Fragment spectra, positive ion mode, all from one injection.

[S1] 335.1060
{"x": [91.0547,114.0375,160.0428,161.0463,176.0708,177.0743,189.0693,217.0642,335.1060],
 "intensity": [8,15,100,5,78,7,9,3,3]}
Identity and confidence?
Putatively Penicillin G (C16H18N2O4S, [M+H]+): CC1(C)SC2C(NC(=O)Cc3ccccc3)C(=O)N2C1C(=O)O. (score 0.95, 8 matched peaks). Retention time: 203 s.
Assigned peaks: 335.1060 C16H19N2O4S+ (precursor) | 217.0642 C8H13N2O3S+ (piece *NC1C(=O)N2C1SC(C)(C)C2C(=O)O) | 189.0693 C7H13N2O2S+ | 176.0708 C10H10NO2+ | 160.0428 C6H10NO2S+ | 114.0375 C5H8NS+ | 91.0547 C7H7+ benzyl/tropylium

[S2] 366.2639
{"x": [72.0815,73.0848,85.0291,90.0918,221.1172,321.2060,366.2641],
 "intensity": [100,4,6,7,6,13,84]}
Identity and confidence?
Ion formula probably C21H36NO4+. Retention time: 212 s.
Assigned peaks: 366.2641 C21H36NO4+ (precursor) | 321.2060 C19H29O4+ | 221.1172 C13H17O3+ | 90.0918 C4H12NO+ | 85.0291 C4H5O2+ | 72.0815 C4H10N+

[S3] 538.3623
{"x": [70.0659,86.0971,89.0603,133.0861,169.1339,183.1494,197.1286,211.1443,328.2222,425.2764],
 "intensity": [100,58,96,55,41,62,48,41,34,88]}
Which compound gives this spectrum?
Likely formula C27H47N5O6 ([M+H]+, ion C27H48N5O6+). Retention time: 181 s.
Assigned peaks: 425.2764 C21H37N4O5+ | 211.1443 C11H19N2O2+ | 197.1286 C10H17N2O2+ | 183.1494 C10H19N2O+ | 169.1339 C9H17N2O+ | 86.0971 C5H12N+ | 70.0659 C4H8N+

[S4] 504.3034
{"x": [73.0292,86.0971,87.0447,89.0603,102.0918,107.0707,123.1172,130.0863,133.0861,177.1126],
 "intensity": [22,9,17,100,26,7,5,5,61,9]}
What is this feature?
Composition C21H46NO12+; not identified further. Retention time: 180 s.
Assigned peaks: 177.1126 C8H17O4+ | 133.0861 C6H13O3+ | 123.1172 C9H15+ | 107.0707 C4H11O3+ | 89.0603 C4H9O2+ | 87.0447 C4H7O2+ | 73.0292 C3H5O2+

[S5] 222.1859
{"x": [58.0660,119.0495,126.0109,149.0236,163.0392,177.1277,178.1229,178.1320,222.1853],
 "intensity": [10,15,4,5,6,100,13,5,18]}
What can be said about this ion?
Composition C14H24NO+; not identified further. Retention time: 196 s.
Assigned peaks: 222.1853 C14H24NO+ (precursor) | 178.1229 C11H16NO+ | 177.1277 C12H17O+ | 119.0495 C8H7O+ | 58.0660 C3H8N+

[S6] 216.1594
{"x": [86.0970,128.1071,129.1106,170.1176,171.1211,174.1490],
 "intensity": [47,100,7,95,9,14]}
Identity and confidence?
C11H21NO3, seen as [M+H]+; assigned to Ethyl 3-(N-butylacetamido)propionate, CCCCN(CCC(=O)OCC)C(C)=O. Retention time: 211 s.
Assigned peaks: 174.1490 C9H20NO2+ | 170.1176 C9H16NO2+ | 128.1071 C7H14NO+ (piece *CN(CCCC)C(C)=O) | 86.0970 C5H12N+
Ranked candidates for C11H21NO3 [M+H]+: Ethyl 3-(N-butylacetamido)propionate, CCCCN(CCC(=O)OCC)C(C)=O (0.95) | other (0.05)

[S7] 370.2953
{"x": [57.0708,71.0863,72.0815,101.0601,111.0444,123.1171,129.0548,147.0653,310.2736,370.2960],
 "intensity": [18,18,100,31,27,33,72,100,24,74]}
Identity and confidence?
Composition C21H40NO4+; not identified further. Retention time: 208 s.
Assigned peaks: 370.2960 C21H40NO4+ (precursor) | 147.0653 C6H11O4+ | 129.0548 C6H9O3+ | 123.1171 C9H15+ | 111.0444 C6H7O2+ | 101.0601 C5H9O2+ | 72.0815 C4H10N+ | 71.0863 C5H11+ | 57.0708 C4H9+

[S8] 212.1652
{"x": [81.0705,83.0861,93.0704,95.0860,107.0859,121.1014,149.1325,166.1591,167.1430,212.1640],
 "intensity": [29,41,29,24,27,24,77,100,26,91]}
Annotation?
Composition C12H22NO2+; not identified further. Retention time: 198 s.
Assigned peaks: 212.1640 C12H22NO2+ (precursor) | 167.1430 C11H19O+ | 166.1591 C11H20N+ | 149.1325 C11H17+ | 121.1014 C9H13+ | 107.0859 C8H11+ | 95.0860 C7H11+ | 93.0704 C7H9+ | 83.0861 C6H11+ | 81.0705 C6H9+
Ranked candidates: azacyclotridecane-2,13-dione, O=C1CCCCCCCCCCC(=O)N1 as [M+H]+ (0.16) | 12-amino-12-oxododecanoic acid, NC(=O)CCCCCCCCCCC(=O)O as [M+H-H2O]+ (in silico) (0.09) | other (0.75)

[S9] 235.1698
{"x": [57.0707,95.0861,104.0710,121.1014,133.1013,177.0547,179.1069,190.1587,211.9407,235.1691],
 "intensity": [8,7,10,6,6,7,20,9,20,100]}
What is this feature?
Composition C15H23O2+; not identified further. Retention time: 200 s.
Assigned peaks: 235.1691 C15H23O2+ (precursor) | 179.1069 C11H15O2+ | 133.1013 C10H13+ | 121.1014 C9H13+ | 95.0861 C7H11+ | 57.0707 C4H9+

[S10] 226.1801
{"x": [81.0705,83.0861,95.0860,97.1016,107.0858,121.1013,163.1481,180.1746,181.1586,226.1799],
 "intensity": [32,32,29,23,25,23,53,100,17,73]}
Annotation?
Level 3: related to the [M+H-H2O]+ ion of Brassylic acid, O=C(O)CCCCCCCCCCCC(=O)O, with +HN -O (-0.9840 Da). 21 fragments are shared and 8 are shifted. That gives C13H24NO2+. Treat the relationship as a lead only. Retention time: 204 s.
Assigned peaks: 226.1799 C13H24NO2+ (precursor) | 181.1586 C12H21O+ | 180.1746 C12H22N+ | 163.1481 C12H19+ | 121.1013 C9H13+ | 107.0858 C8H11+ | 97.1016 C7H13+ | 95.0860 C7H11+ | 83.0861 C6H11+ | 81.0705 C6H9+

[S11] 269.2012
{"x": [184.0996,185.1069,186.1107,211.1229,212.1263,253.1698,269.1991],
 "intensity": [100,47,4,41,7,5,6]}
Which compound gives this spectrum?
C18H24N2, seen as [M+H]+; assigned to 6PPD, CC(C)CC(C)Nc1ccc(Nc2ccccc2)cc1. Retention time: 209 s.
Assigned peaks: 269.1991 C18H25N2+ (precursor) | 253.1698 C17H21N2+ | 211.1229 C14H15N2+ (piece *C(C)Nc1ccc(Nc2ccccc2)cc1) | 185.1069 C12H13N2+ | 184.0996 C12H12N2+•
Ranked candidates for C18H24N2 [M+H]+: 6PPD, CC(C)CC(C)Nc1ccc(Nc2ccccc2)cc1 (0.93) | other (0.07)

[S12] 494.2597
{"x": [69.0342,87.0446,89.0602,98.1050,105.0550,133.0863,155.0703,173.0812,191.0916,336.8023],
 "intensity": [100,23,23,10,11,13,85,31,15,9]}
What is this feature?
Likely formula C22H36O11 ([M+NH4]+, ion C22H40NO11+). Retention time: 207 s.
Assigned peaks: 191.0916 C8H15O5+ | 173.0812 C8H13O4+ | 155.0703 C8H11O3+ | 133.0863 C6H13O3+ | 105.0550 C4H9O3+ | 89.0602 C4H9O2+ | 87.0446 C4H7O2+ | 69.0342 C4H5O+
Ranked candidates for C22H36O11 [M+NH4]+: CCOC(=O)CC(C)OC(=O)CC(C)OC(=O)CC(C)OC(=O)CC(C)OC(=O)CC(C)O (in silico) (0.19) | other (0.81)

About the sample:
Species: Mus musculus
Acquired on: Q Exactive Plus
Sample: treatment: acetamiprid; material: cells; strain: Neuro-2a
Study: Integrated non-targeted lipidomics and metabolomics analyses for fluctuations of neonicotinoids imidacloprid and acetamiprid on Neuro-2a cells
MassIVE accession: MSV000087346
